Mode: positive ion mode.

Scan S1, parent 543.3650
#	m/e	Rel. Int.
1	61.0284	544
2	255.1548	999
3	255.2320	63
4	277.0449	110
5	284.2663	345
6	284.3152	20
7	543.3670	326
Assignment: Not annotated. Retention time: 5.6 min.

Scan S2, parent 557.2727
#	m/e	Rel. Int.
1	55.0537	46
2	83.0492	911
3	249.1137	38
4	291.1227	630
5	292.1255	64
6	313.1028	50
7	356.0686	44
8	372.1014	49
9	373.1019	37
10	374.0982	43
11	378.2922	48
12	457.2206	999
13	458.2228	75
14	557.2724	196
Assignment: Ion C29H42NaO9+, likely [M+Na]+ of C29H42O9; structure open. (p = 0.93). Retention time: 5.2 min.
Peaks:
  557.2724: C29H42NaO9+ (precursor)
  313.1028: C16H18NaO5+
  291.1227: C16H19O5+
  83.0492: C5H7O+
  55.0537: C4H7+

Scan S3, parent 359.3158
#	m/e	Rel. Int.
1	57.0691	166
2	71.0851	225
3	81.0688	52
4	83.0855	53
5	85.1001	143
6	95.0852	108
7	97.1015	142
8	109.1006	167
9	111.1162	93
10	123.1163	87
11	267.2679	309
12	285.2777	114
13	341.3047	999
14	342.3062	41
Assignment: MG 18:0, C21H42O4, [M+H]+ (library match). Belongs to monoacylglycerol. Retention time: 5.3 min.
Peaks:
  341.3047: C21H41O3+
  285.2777: C18H37O2+
  267.2679: C18H35O+
  123.1163: C9H15+
  111.1162: C8H15+
  109.1006: C8H13+
  97.1015: C7H13+
  95.0852: C7H11+
  85.1001: C6H13+
  83.0855: C6H11+
  81.0688: C6H9+
  71.0851: C5H11+
  57.0691: C4H9+

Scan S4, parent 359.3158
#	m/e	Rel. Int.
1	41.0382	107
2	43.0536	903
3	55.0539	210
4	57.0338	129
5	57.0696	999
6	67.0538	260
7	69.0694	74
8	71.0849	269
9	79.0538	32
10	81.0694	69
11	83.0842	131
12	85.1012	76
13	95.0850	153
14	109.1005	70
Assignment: Ion C21H43O4+, likely [M+H]+ of C21H42O4; structure open. Class: Glycerolipids. (p = 0.99). Retention time: 5.3 min.
Peaks:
  109.1005: C8H13+
  95.0850: C7H11+
  85.1012: C6H13+
  81.0694: C6H9+
  71.0849: C5H11+
  69.0694: C5H9+
  67.0538: C5H7+
  57.0696: C4H9+
  57.0338: C3H5O+
  55.0539: C4H7+
  43.0536: C3H7+
  41.0382: C3H5+

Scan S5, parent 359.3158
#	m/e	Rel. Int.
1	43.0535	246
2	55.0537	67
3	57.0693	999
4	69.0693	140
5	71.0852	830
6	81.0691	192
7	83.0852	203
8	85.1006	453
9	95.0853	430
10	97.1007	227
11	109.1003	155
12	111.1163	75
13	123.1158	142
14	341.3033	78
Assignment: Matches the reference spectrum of MG 18:0: C21H42O4, ion [M+H]+. Retention time: 5.3 min.
Peaks:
  341.3033: C21H41O3+
  123.1158: C9H15+
  111.1163: C8H15+
  109.1003: C8H13+
  97.1007: C7H13+
  95.0853: C7H11+
  85.1006: C6H13+
  83.0852: C6H11+
  81.0691: C6H9+
  71.0852: C5H11+
  69.0693: C5H9+
  57.0693: C4H9+
  55.0537: C4H7+

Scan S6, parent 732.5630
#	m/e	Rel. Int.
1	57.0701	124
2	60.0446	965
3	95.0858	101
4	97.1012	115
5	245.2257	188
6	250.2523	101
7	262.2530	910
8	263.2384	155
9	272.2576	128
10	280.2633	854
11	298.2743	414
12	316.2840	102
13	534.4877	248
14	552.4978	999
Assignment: Ion C40H78NO10+, likely [M+H]+ of C40H77NO10; structure open. Class: Sphingolipids. (p = 0.97). Retention time: 5.7 min.
Peaks:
  552.4978: C34H66NO4+
  534.4877: C34H64NO3+
  316.2840: C18H38NO3+
  298.2743: C18H36NO2+
  280.2633: C18H34NO+
  272.2576: C16H34NO2+
  263.2384: C18H31O+
  262.2530: C18H32N+
  250.2523: C17H32N+
  245.2257: C18H29+
  97.1012: C7H13+
  95.0858: C7H11+
  60.0446: C2H6NO+
  57.0701: C4H9+

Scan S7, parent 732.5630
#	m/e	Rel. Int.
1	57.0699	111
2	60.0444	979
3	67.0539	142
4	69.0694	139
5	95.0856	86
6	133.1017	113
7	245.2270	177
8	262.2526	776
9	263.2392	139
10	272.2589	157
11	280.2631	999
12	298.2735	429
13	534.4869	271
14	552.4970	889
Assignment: Ion C40H78NO10+, likely [M+H]+ of C40H77NO10; structure open. Class: Sphingolipids. (p = 0.96). Retention time: 5.7 min.
Peaks:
  552.4970: C34H66NO4+
  534.4869: C34H64NO3+
  298.2735: C18H36NO2+
  280.2631: C18H34NO+
  272.2589: C16H34NO2+
  262.2526: C18H32N+
  245.2270: C18H29+
  133.1017: C10H13+
  95.0856: C7H11+
  69.0694: C5H9+
  67.0539: C5H7+
  60.0444: C2H6NO+
  57.0699: C4H9+

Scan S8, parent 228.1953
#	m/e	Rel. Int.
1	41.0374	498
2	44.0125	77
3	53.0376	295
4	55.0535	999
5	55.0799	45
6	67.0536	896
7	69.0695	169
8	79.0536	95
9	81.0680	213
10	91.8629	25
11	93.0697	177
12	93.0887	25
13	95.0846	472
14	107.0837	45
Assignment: The ion is C13H26NO2+. (p = 0.99). Retention time: 5.1 min.
Peaks:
  95.0846: C7H11+
  93.0697: C7H9+
  79.0536: C6H7+
  69.0695: C5H9+
  67.0536: C5H7+
  55.0535: C4H7+
  53.0376: C4H5+
  44.0125: CH2NO+
  41.0374: C3H5+

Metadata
Source: Thapsia garganica
Preparation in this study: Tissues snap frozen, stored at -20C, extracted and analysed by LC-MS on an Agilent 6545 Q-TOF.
Dataset: Thapsia Chemical Defense
Tags: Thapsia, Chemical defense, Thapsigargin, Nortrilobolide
